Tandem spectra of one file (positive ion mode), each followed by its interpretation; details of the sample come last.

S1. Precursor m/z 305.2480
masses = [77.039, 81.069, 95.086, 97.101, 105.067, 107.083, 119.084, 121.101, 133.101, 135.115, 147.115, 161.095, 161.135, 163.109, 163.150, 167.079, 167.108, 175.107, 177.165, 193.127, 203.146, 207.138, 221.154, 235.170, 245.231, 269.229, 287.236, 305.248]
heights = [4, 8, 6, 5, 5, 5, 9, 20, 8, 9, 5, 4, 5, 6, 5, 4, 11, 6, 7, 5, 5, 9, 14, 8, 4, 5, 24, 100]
annotation = ["C6H5+", "C6H9+", "C7H11+", "C7H13+", "", "", "C9H11+", "C9H13+", "C10H13+", "", "", "C11H13O+", "", "", "", "", "C10H15O2+", "", "C13H21+", "", "", "C13H19O2+ (C7H14 lost)", "C14H21O2+ (C6H12 lost)", "C15H23O2+ (C5H10 lost)", "", "", "C20H31O+ (H2O lost)", "C20H33O2+ (precursor)"]
-> Ion formula C20H33O2+; adduct and structure open. Retention 7.1 min.

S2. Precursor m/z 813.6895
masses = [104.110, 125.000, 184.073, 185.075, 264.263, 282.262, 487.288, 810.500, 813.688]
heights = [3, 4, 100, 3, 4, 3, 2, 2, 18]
annotation = ["", "", "C5H15NO4P+", "", "", "", "", "", "C47H94N2O6P+ (precursor)"]
-> [M+H]+ of SM 42:2;O2, C47H93N2O6P (rule-based lipid annotation). Retention 6.9 min.

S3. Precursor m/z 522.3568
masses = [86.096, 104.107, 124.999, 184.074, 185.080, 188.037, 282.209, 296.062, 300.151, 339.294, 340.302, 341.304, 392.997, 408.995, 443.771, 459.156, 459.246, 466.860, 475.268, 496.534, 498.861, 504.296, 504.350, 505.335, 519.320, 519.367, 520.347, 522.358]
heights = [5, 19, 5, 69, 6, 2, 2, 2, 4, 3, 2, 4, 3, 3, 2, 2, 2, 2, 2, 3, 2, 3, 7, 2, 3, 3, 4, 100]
annotation = ["C5H12N+", "C5H14NO+", "", "C5H15NO4P+", "C9H13O4+", "", "", "", "", "", "", "C21H41O3+", "", "", "", "", "", "", "", "", "", "", "", "", "", "", "", "C26H53NO7P+ (precursor)"]
-> Lipid: LPC 18:1 (C26H52NO7P, [M+H]+). Retention 6.3 min.

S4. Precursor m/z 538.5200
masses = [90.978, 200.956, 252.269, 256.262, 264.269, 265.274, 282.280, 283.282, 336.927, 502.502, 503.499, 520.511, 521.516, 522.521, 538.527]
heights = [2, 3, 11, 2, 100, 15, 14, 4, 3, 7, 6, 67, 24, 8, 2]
annotation = ["", "", "C17H34N+", "", "C18H34N+", "", "C18H36NO+", "", "", "C34H64NO+ (2 H2O lost)", "", "C34H66NO2+ (H2O lost)", "", "", ""]
-> Cer 18:1;O2/16:0, C34H67NO3, [M+H]+; ceramide by its class-specific fragments. Retention 9.8 min.

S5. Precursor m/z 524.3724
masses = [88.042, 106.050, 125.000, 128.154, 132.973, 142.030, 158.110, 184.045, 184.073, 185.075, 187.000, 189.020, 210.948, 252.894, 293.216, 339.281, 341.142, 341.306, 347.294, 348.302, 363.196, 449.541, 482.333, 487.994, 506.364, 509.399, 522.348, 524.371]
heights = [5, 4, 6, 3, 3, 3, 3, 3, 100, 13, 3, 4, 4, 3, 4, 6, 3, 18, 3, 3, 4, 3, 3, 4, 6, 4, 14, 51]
annotation = ["", "", "C2H6O4P+", "", "", "", "", "", "C5H15NO4P+", "", "", "", "", "", "", "", "", "C21H41O3+", "", "", "", "", "", "", "C26H53NO6P+ (H2O lost)", "", "", "C26H55NO7P+ (precursor)"]
-> Ion formula C26H55NO7P+; adduct and structure open. Likely class: Glycerophospholipids. Retention 6.7 min.

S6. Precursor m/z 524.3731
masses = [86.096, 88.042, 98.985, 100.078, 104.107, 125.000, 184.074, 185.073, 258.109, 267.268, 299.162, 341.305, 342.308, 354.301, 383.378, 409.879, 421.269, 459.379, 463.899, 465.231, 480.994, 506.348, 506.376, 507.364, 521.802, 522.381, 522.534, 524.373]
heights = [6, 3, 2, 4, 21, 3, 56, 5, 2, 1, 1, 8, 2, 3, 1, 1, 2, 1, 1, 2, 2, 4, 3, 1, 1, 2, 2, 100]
annotation = ["C5H12N+", "", "", "", "C5H14NO+", "C2H6O4P+", "C5H15NO4P+", "", "", "", "", "C21H41O3+", "", "C21H40NO3+", "", "", "", "", "", "", "", "", "", "", "", "", "", "C26H55NO7P+ (precursor)"]
-> Fragments are those of a lysophosphatidylcholine. Mass fits LPC 18:0, C26H54NO7P, as [M+H]+. Retention 6.9 min.

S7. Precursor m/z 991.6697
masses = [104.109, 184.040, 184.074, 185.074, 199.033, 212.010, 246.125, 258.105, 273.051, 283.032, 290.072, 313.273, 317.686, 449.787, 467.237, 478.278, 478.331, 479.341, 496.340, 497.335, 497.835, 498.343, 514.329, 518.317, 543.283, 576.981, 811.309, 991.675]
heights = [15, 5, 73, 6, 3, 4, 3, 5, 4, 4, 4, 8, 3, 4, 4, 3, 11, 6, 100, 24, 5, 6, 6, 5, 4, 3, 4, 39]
annotation = ["", "C11H6NO2+", "C5H15NO4P+", "", "", "C8H7NO4P+", "", "", "", "", "", "C19H37O3+", "", "", "", "", "", "", "", "", "", "", "", "", "", "", "", "C48H101N2O14P2+ (precursor)"]
-> Ion formula C48H101N2O14P2+; adduct and structure open. Retention 6.1 min.

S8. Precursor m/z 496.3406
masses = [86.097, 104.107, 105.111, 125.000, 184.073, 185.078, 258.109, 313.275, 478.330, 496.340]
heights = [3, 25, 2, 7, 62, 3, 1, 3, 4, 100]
annotation = ["C5H12N+", "C5H14NO+", "", "C2H6O4P+", "C5H15NO4P+", "", "", "C19H37O3+", "C24H49NO6P+ (H2O lost)", "C24H51NO7P+ (precursor)"]
-> Lipid: LPC 16:0 (C24H50NO7P, [M+H]+). Retention 6.1 min.

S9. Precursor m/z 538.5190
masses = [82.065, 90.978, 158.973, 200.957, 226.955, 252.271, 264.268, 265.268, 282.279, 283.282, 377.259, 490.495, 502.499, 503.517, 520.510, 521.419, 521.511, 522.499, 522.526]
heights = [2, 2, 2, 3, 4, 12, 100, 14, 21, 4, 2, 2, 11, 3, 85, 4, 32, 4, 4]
annotation = ["", "", "", "", "", "", "C18H34N+", "", "C18H36NO+", "", "", "", "C34H64NO+ (2 H2O lost)", "", "C34H66NO2+ (H2O lost)", "", "", "", ""]
-> ceramide; Cer 18:1;O2/16:0; C34H67NO3; [M+H]+. Retention 9.7 min.

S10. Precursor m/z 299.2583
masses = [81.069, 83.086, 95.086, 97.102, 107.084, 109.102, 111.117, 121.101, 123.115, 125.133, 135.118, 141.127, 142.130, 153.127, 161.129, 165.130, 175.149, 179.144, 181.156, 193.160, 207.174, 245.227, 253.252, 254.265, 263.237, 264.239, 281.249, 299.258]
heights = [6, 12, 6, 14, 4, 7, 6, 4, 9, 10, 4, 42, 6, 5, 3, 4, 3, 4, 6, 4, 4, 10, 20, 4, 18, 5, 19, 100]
annotation = ["C6H9+", "C6H11+", "C7H11+", "C7H13+", "", "C8H13+", "C8H15+", "C9H13+", "", "C9H17+", "C10H15+", "C9H17O+", "", "C10H17O+", "", "", "", "", "", "", "", "C18H29+ (3 H2O lost)", "C17H33O+ (CH2O2 lost)", "", "C18H31O+ (2 H2O lost)", "", "C18H33O2+ (H2O lost)", "C18H35O3+ (precursor)"]
-> Ion formula C18H35O3+; adduct and structure open. Retention 6.5 min.

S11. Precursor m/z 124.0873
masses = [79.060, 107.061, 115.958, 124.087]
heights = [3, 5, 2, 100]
annotation = ["", "C6H7N2+ (NH3 lost)", "", "C6H10N3+ (precursor)"]
-> Likely formula C6H9N3 ([M+H]+, ion C6H10N3+). Retention 8.1 min.
Ranked candidates for C6H9N3 [M+H]+: benzene-1,3,5-triamine, Nc1cc(N)cc(N)c1: 33%; benzene-1,2,4-triamine, Nc1ccc(N)c(N)c1: 18%; 6,8,9-triazatetracyclo[3.3.1.02,4.03,7]nonane, N1C2NC3NC1C1C2C31: 3%; none of these: 46%

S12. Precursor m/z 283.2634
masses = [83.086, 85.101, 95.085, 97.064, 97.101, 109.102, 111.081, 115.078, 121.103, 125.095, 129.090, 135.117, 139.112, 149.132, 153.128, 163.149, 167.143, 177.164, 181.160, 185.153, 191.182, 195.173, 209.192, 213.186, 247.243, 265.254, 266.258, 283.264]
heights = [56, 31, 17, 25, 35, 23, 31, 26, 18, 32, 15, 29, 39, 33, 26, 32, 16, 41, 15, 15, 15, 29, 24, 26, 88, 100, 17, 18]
annotation = ["C6H11+", "C6H13+", "C7H11+", "C6H9O+", "C7H13+", "C8H13+", "C7H11O+", "", "", "C8H13O+", "C7H13O2+", "C10H15+", "C9H15O+", "C11H17+", "C10H17O+", "", "C11H19O+", "", "C12H21O+", "C11H21O2+ (C7H14 lost)", "", "C13H23O+ (C5H12O lost)", "C14H25O+ (C4H10O lost)", "C13H25O2+ (C5H10 lost)", "C18H31+ (2 H2O lost)", "C18H33O+ (H2O lost)", "", "C18H35O2+ (precursor)"]
-> Ion formula C18H35O2+; adduct and structure open. Retention 6.3 min.

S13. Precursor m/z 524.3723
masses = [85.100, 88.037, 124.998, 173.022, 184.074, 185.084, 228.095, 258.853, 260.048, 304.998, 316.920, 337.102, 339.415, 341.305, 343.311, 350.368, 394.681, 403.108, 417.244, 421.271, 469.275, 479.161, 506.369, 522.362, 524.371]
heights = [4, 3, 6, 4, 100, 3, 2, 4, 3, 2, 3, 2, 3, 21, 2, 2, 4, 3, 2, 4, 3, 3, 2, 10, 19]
annotation = ["", "", "", "", "C5H15NO4P+", "", "", "", "", "", "", "", "", "C21H41O3+", "", "", "", "", "", "C21H42O6P+", "", "", "", "", "C26H55NO7P+ (precursor)"]
-> Ion formula C26H55NO7P+; adduct and structure open. Retention 6.7 min.

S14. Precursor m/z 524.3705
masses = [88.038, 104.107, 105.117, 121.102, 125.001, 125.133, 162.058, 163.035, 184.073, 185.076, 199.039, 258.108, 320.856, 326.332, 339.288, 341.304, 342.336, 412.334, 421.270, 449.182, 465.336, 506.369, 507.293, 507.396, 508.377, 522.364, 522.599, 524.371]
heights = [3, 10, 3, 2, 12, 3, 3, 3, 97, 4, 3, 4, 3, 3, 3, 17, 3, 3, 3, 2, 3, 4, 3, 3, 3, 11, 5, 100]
annotation = ["", "C5H14NO+", "", "", "C2H6O4P+", "", "", "", "C5H15NO4P+", "", "", "", "", "", "", "C21H41O3+", "", "", "", "", "", "", "", "", "", "", "", "C26H55NO7P+ (precursor)"]
-> Lipid: LPC 18:0 (C26H54NO7P, [M+H]+). The spectrum gives chain length, not branching or attachment site. Retention 6.9 min.

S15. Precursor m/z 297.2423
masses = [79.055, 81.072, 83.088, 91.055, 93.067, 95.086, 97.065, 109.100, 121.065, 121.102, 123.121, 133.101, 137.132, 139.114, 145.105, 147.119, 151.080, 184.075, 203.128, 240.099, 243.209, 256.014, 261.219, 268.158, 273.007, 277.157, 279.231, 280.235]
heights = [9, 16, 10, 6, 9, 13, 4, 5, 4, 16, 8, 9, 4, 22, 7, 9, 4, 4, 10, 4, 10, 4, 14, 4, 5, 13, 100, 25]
annotation = ["C6H7+", "", "", "C7H7+", "", "C7H11+", "", "C8H13+", "", "C9H13+", "", "C10H13+", "", "", "", "", "", "", "", "", "", "", "", "", "", "", "C18H31O2+ (H2O lost)", ""]
-> Ion formula C18H33O3+; adduct and structure open. Retention 6.2 min.

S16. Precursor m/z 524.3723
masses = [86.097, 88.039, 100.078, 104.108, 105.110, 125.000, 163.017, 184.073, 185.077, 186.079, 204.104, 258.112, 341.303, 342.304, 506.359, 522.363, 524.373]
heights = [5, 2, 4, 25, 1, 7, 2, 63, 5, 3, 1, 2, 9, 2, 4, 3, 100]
annotation = ["C5H12N+", "", "", "C5H14NO+", "", "C2H6O4P+", "", "C5H15NO4P+", "", "", "", "", "C21H41O3+", "", "C26H53NO6P+ (H2O lost)", "", "C26H55NO7P+ (precursor)"]
-> Level 3: LPC 18:0 | C26H54NO7P | [M+H]+. Retention 6.9 min.

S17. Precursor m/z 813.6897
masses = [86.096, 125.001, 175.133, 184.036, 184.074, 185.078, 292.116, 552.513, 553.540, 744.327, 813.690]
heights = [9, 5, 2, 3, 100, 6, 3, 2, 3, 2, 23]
annotation = ["C5H12N+", "C2H6O4P+", "", "", "C5H15NO4P+", "", "", "", "", "", "C47H94N2O6P+ (precursor)"]
-> Lipid: SM 42:2;O2 (C47H93N2O6P, [M+H]+). Retention 6.9 min.

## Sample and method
Species: Homo sapiens
Mass spectrometer: impact
Sample: extract: ethanol-water (9:1); clinical group: healthy; time: day 6; method: C18 reverse phase, ESI positive, Maxis Impact HD; material: feces
Title: Malawi Legume Study
MassIVE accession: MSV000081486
